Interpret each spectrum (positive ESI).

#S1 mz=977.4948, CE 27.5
strong (>30%): 95.0861 [C7H11+] 119.0859 [C9H11+] 187.1482 [C14H19+] 455.3154 [C29H43O4+] 485.3264 [C30H45O5+] 503.3366 [C30H47O6+]
medium (5-30%): 85.0290 [C4H5O2+] 93.0705 [C7H9+] 105.0703 [C8H9+] 107.0860 [C8H11+] 133.1014 [C10H13+] 145.1013 [C11H13+] 159.1171 [C12H15+] 203.1431 [C14H19O+]
Result: Likely formula C47H76O21 ([M+H]+, ion C47H77O21+).

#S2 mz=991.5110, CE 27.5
strong (>30%): 85.0291 [C4H5O2+] 119.0858 [C9H11+] 187.1483 [C14H19+] 455.3158 [C29H43O4+] 485.3265 [C30H45O5+] 503.3369 [C30H47O6+]
medium (5-30%): 71.0500 [C4H7O+] 95.0861 [C7H11+] 105.0704 [C8H9+] 107.0860 [C8H11+] 145.1014 [C11H13+] 203.1433 [C14H19O+] 467.3161 [C30H43O4+] 521.3485
Result: Likely formula C48H78O21 ([M+H]+, ion C48H79O21+). Likely class: Prenol lipids.

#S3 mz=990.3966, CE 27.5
strong (>30%): 69.0863 85.0291 [C4H5O2+] 167.0704 [C9H11O3+] 181.0498 [C9H9O4+] 191.0706 [C11H11O3+]
medium (5-30%): 103.0545 [C8H7+] 131.0493 [C9H7O+] 137.0599 [C8H9O2+] 173.0599 [C11H9O2+] 385.1287 [C21H21O7+] 417.1523 [C32H19N+•] 565.2054 613.2253 775.2851 [C38H47O17+]
Result: Composition C48H64NO21+; not identified further. Likely class: Lignan glycosides.

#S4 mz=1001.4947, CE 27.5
strong (>30%): 83.0499 [C5H7O+] 85.0291 [C4H5O2+] 111.0445 [C6H7O2+] 171.0653 [C8H11O4+] 189.0759 [C8H13O5+]
medium (5-30%): 95.0861 [C7H11+] 129.0549 [C6H9O3+] 131.0494 [C9H7O+] 203.1430 [C14H19O+] 409.3104 [C28H41O2+] 439.3214 [C29H43O3+] 457.3313 [C29H45O4+] 483.3103 [C30H43O5+] 501.3215 [C30H45O6+]
Result: Composition C49H77O21+; not identified further. Likely class: Prenol lipids.

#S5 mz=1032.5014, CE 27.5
strong (>30%): 83.0498 [C5H7O+] 85.0291 [C4H5O2+] 111.0444 [C6H7O2+] 171.0653 [C8H11O4+] 189.0759 [C8H13O5+] 515.3005 [C30H43O7+]
medium (5-30%): 95.0861 [C7H11+] 97.0289 [C5H5O2+] 129.0548 [C6H9O3+] 203.1433 [C14H19O+] 409.3110 [C28H41O2+] 423.2911 [C28H39O3+] 453.2996 [C29H41O4+] 471.3107 [C29H43O5+]
Result: Likely formula C49H74O22 ([M+NH4]+, ion C49H78NO22+).

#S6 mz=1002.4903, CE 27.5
strong (>30%): 83.0498 [C5H7O+] 85.0291 [C4H5O2+] 97.0290 [C5H5O2+] 111.0445 [C6H7O2+] 171.0653 [C8H11O4+] 189.0758 [C8H13O5+] 515.2999
medium (5-30%): 73.0291 [C3H5O2+] 115.0396 [C5H7O3+] 129.0550 [C6H9O3+] 203.1432 [C14H19O+] 261.0967 [C11H17O7+] 321.1193 [C13H21O9+] 471.3085
Result: Likely formula C48H72O21 ([M+NH4]+, ion C48H76NO21+).

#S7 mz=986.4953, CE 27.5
strong (>30%): 83.0498 [C5H7O+] 97.0289 [C5H5O2+] 111.0444 [C6H7O2+] 129.0548 [C6H9O3+] 189.0758 [C8H13O5+]
medium (5-30%): 69.0343 [C4H5O+] 71.0500 [C4H7O+] 73.0292 [C3H5O2+] 85.0291 [C4H5O2+] 115.0393 [C5H7O3+] 171.0652 [C8H11O4+] 214.1801 [C12H24NO2+] 225.0759 [C11H13O5+] 243.0863 [C11H15O6+]
Result: Likely formula C48H72O20 ([M+NH4]+, ion C48H76NO20+).

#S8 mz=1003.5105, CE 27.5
strong (>30%): 83.0498 [C5H7O+] 85.0290 [C4H5O2+] 171.0652 [C8H11O4+] 189.0758 [C8H13O5+] 485.3263 [C30H45O5+]
medium (5-30%): 95.0861 [C7H11+] 111.0444 [C6H7O2+] 119.0859 [C9H11+] 129.0548 [C6H9O3+] 145.1013 [C11H13+] 187.1481 [C14H19+] 203.1431 [C14H19O+] 455.3156 [C29H43O4+] 503.3367 [C30H47O6+]
Result: Composition C49H79O21+; not identified further. Likely class: Prenol lipids.

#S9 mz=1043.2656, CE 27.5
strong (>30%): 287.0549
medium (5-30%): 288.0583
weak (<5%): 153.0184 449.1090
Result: No confident match or formula.

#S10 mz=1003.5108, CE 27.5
strong (>30%): 71.0499 [C4H7O+] 83.0498 [C5H7O+] 111.0444 [C6H7O2+] 129.0548 [C6H9O3+] 171.0652 [C8H11O4+] 189.0758 [C8H13O5+] 455.3155 [C29H43O4+] 485.3262 [C30H45O5+] 503.3368 [C30H47O6+]
medium (5-30%): 85.0290 [C4H5O2+] 95.0860 [C7H11+] 119.0858 [C9H11+] 187.1482 [C14H19+] 203.1433 [C14H19O+]
Result: Likely formula C49H78O21 ([M+H]+, ion C49H79O21+). Likely class: Prenol lipids.

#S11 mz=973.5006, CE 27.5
strong (>30%): 83.0498 [C5H7O+] 85.0291 [C4H5O2+] 111.0444 [C6H7O2+] 171.0652 [C8H11O4+] 189.0758 [C8H13O5+]
medium (5-30%): 69.0343 [C4H5O+] 73.0292 [C3H5O2+] 95.0860 [C7H11+] 97.0289 [C5H5O2+] 127.0392 [C6H7O3+] 129.0548 [C6H9O3+] 455.3157 [C29H43O4+] 485.3262 [C30H45O5+] 503.3370 [C30H47O6+]
Result: Likely formula C48H76O20 ([M+H]+, ion C48H77O20+).

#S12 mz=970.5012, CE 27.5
strong (>30%): 83.0498 [C5H7O+] 97.0290 [C5H5O2+] 111.0445 [C6H7O2+] 129.0548 [C6H9O3+] 189.0758 [C8H13O5+]
medium (5-30%): 69.0343 [C4H5O+] 71.0499 [C4H7O+] 73.0292 [C3H5O2+] 85.0291 [C4H5O2+] 113.0601 [C6H9O2+] 115.0393 [C5H7O3+] 171.0652 [C8H11O4+] 225.0758 [C11H13O5+] 243.0868 [C11H15O6+]
Result: Likely formula C48H72O19 ([M+NH4]+, ion C48H76NO19+).

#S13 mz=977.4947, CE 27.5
strong (>30%): 95.0861 [C7H11+] 119.0858 [C9H11+] 187.1481 [C14H19+] 203.1432 [C14H19O+] 455.3153 [C29H43O4+] 485.3261 [C30H45O5+] 503.3366 [C30H47O6+]
medium (5-30%): 85.0290 [C4H5O2+] 105.0703 [C8H9+] 107.0859 [C8H11+] 145.1012 [C11H13+] 467.3149 587.3583 [C34H51O8+] 617.3683 [C35H53O9+]
Result: Likely formula C47H76O21 ([M+H]+, ion C47H77O21+).

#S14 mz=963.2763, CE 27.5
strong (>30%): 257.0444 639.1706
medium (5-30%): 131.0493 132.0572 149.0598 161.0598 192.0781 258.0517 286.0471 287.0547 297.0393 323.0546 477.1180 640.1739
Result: Not annotated.

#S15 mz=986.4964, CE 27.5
strong (>30%): 83.0499 [C5H7O+] 85.0291 [C4H5O2+] 97.0290 [C5H5O2+] 111.0445 [C6H7O2+] 171.0654 [C8H11O4+] 189.0760 [C8H13O5+]
medium (5-30%): 69.0344 [C4H5O+] 73.0292 [C3H5O2+] 115.0394 [C5H7O3+] 127.0394 [C6H7O3+] 129.0548 [C6H9O3+] 225.0757 [C11H13O5+] 243.0868 [C11H15O6+] 261.0971 [C11H17O7+]
Result: Likely formula C48H72O20 ([M+NH4]+, ion C48H76NO20+).

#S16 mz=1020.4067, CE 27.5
strong (>30%): 167.0704 [C9H11O3+] 181.0495 [C9H9O4+] 209.0808 [C11H13O4+] 417.1544 [C22H25O8+]
medium (5-30%): 137.0600 [C8H9O2+] 145.0648 [C10H9O+] 149.0599 [C9H9O2+] 173.0603 [C11H9O2+] 191.0702 [C11H11O3+] 357.1335 [C20H21O6+] 416.1465 [C22H24O8+•] 565.2068 [C31H33O10+] 643.2374 775.2839 [C38H47O17+]
Result: Likely formula C49H62O22 ([M+NH4]+, ion C49H66NO22+).

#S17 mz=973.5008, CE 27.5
strong (>30%): 83.0498 [C5H7O+] 97.0289 [C5H5O2+] 111.0444 [C6H7O2+] 129.0548 [C6H9O3+] 189.0758 [C8H13O5+] 455.3154 [C29H43O4+] 485.3263 [C30H45O5+]
medium (5-30%): 71.0499 [C4H7O+] 73.0292 [C3H5O2+] 85.0290 [C4H5O2+] 119.0858 [C9H11+] 171.0652 [C8H11O4+] 187.1483 [C14H19+] 503.3368 [C30H47O6+]
Result: Likely formula C48H76O20 ([M+H]+, ion C48H77O20+).

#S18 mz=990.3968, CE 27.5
strong (>30%): 167.0704 [C9H11O3+] 181.0496 [C9H9O4+] 191.0702 [C11H11O3+]
medium (5-30%): 103.0547 [C8H7+] 131.0495 [C9H7O+] 137.0598 [C8H9O2+] 145.0648 [C10H9O+] 173.0597 [C11H9O2+] 263.0915 [C14H15O5+] 385.1283 [C21H21O7+] 417.1547 [C22H25O8+] 565.2062 613.2267 775.2817 [C38H47O17+]
Result: Likely formula C48H60O21 ([M+NH4]+, ion C48H64NO21+). Likely class: Lignan glycosides.

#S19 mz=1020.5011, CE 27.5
strong (>30%): 71.0500 [C4H7O+] 85.0291 [C4H5O2+] 129.0549 [C6H9O3+] 515.3004 [C30H43O7+] 533.3112
medium (5-30%): 83.0498 [C5H7O+] 111.0445 [C6H7O2+] 145.1012 [C11H13+] 147.0653 [C6H11O4+] 173.1326 [C13H17+] 185.1326 [C14H17+] 203.1431 [C14H19O+] 485.2897 [C29H41O6+] 497.2881
Result: Likely formula C48H74O22 ([M+NH4]+, ion C48H78NO22+).

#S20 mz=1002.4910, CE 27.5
strong (>30%): 83.0498 [C5H7O+] 97.0289 [C5H5O2+] 111.0445 [C6H7O2+] 129.0549 [C6H9O3+] 189.0759 [C8H13O5+] 515.3004 [C30H43O7+]
medium (5-30%): 71.0500 [C4H7O+] 85.0291 [C4H5O2+] 95.0861 [C7H11+] 171.0653 [C8H11O4+] 203.1434 [C14H19O+] 423.2879 453.3026 [C32H39NO+•] 471.3110 [C29H43O5+]
Result: Likely formula C48H72O21 ([M+NH4]+, ion C48H76NO21+).

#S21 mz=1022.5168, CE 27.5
strong (>30%): 517.3157 [C30H45O7+]
medium (5-30%): 71.0499 [C4H7O+] 85.0291 [C4H5O2+] 95.0860 [C7H11+] 105.0702 [C8H9+] 107.0860 [C8H11+] 119.0857 [C9H11+] 131.0855 [C10H11+] 145.1012 [C11H13+] 187.1483 [C14H19+] 203.1428 [C14H19O+] 455.3155 [C29H43O4+] 469.2957 [C29H41O5+] 499.3068 [C30H43O6+]
Result: Likely formula C48H76O22 ([M+NH4]+, ion C48H80NO22+).

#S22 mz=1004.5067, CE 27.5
strong (>30%): 71.0499 [C4H7O+] 85.0291 [C4H5O2+] 129.0548 [C6H9O3+] 517.3158 [C30H45O7+]
medium (5-30%): 83.0498 [C5H7O+] 95.0860 [C7H11+] 111.0444 [C6H7O2+] 119.0857 [C9H11+] 145.1013 [C11H13+] 147.0653 [C6H11O4+] 187.1483 [C14H19+] 203.1430 [C14H19O+] 469.2935 499.3056 [C30H43O6+]
Result: Likely formula C48H74O21 ([M+NH4]+, ion C48H78NO21+).

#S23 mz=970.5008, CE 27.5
strong (>30%): 69.0343 [C4H5O+] 83.0498 [C5H7O+] 85.0291 [C4H5O2+] 97.0290 [C5H5O2+] 111.0445 [C6H7O2+] 171.0653 [C8H11O4+] 189.0759 [C8H13O5+]
medium (5-30%): 73.0292 [C3H5O2+] 99.0447 [C5H7O2+] 115.0394 [C5H7O3+] 129.0548 [C6H9O3+] 225.0756 [C11H13O5+] 243.0865 [C11H15O6+] 261.0970 [C11H17O7+]
Result: Likely formula C48H72O19 ([M+NH4]+, ion C48H76NO19+).

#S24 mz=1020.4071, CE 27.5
strong (>30%): 167.0705 [C9H11O3+] 181.0497 [C9H9O4+] 775.2845 [C38H47O17+]
medium (5-30%): 91.0549 [C7H7+] 131.0493 [C9H7O+] 137.0598 [C8H9O2+] 145.0650 [C10H9O+] 173.0598 [C11H9O2+] 191.0704 [C11H11O3+] 385.1284 [C21H21O7+] 417.1547 [C22H25O8+] 565.2080 [C31H33O10+] 595.2193 [C32H35O11+] 613.2290 [C32H37O12+]
Result: Likely formula C49H62O22 ([M+NH4]+, ion C49H66NO22+).

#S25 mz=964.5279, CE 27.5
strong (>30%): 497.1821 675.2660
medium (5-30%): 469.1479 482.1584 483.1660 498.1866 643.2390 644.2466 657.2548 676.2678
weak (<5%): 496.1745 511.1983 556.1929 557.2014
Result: No annotation.

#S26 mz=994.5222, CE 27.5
strong (>30%): 71.0499 [C4H7O+] 85.0291 [C4H5O2+] 105.0703 [C8H9+] 119.0858 [C9H11+] 131.0857 [C10H11+] 145.1013 [C11H13+] 173.1327 [C13H17+] 185.1325 [C14H17+] 187.1484 [C14H19+] 199.1483 [C15H19+] 203.1432 [C14H19O+] 471.3110 [C29H43O5+] 501.3212 [C30H45O6+] 519.3315 [C30H47O7+]
Result: Likely formula C47H76O21 ([M+NH4]+, ion C47H80NO21+). Likely class: Prenol lipids.

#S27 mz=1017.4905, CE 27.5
strong (>30%): 83.0498 [C5H7O+] 85.0291 [C4H5O2+] 111.0444 [C6H7O2+] 171.0653 [C8H11O4+] 189.0758 [C8H13O5+] 517.3161 [C30H45O7+]
medium (5-30%): 97.0289 [C5H5O2+] 119.0858 [C9H11+] 129.0549 [C6H9O3+] 187.1482 [C14H19+] 203.1430 [C14H19O+] 455.3156 [C29H43O4+] 469.2948 [C29H41O5+] 499.3057 [C30H43O6+]
Result: Composition C49H77O22+; not identified further. Likely class: Prenol lipids.

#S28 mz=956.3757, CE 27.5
strong (>30%): 153.0546 [C8H9O3+] 167.0704 [C9H11O3+] 181.0496 [C9H9O4+] 191.0703 [C11H11O3+] 263.0915 [C14H15O5+] 339.1226 [C20H19O5+] 417.1545 [C22H25O8+]
medium (5-30%): 103.0547 [C8H7+] 131.0493 [C9H7O+] 149.0599 [C9H9O2+] 163.0754 [C10H11O2+] 209.0807 [C11H13O4+] 307.0961 385.1281 [C21H21O7+]
Result: Likely formula C44H58O22 ([M+NH4]+, ion C44H62NO22+). Likely class: Lignan glycosides.

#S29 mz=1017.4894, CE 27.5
strong (>30%): 71.0499 [C4H7O+] 83.0498 [C5H7O+] 111.0444 [C6H7O2+] 119.0859 [C9H11+] 129.0548 [C6H9O3+] 171.0652 [C8H11O4+] 187.1482 [C14H19+] 189.0758 [C8H13O5+] 455.3157 [C29H43O4+] 485.3262 [C30H45O5+] 503.3370 [C30H47O6+]
medium (5-30%): 85.0290 [C4H5O2+] 95.0860 [C7H11+] 203.1431 [C14H19O+]
Result: Composition C49H77O22+; not identified further.

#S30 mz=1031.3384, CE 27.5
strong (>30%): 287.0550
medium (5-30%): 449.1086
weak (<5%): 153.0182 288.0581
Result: Not annotated.

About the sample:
Source given for the study: Platycodon grandiflorus
MS platform: Q Exactive
Title: Reference metabolome of Platycodon grandiflorus, several tissues, redundant spectra removed
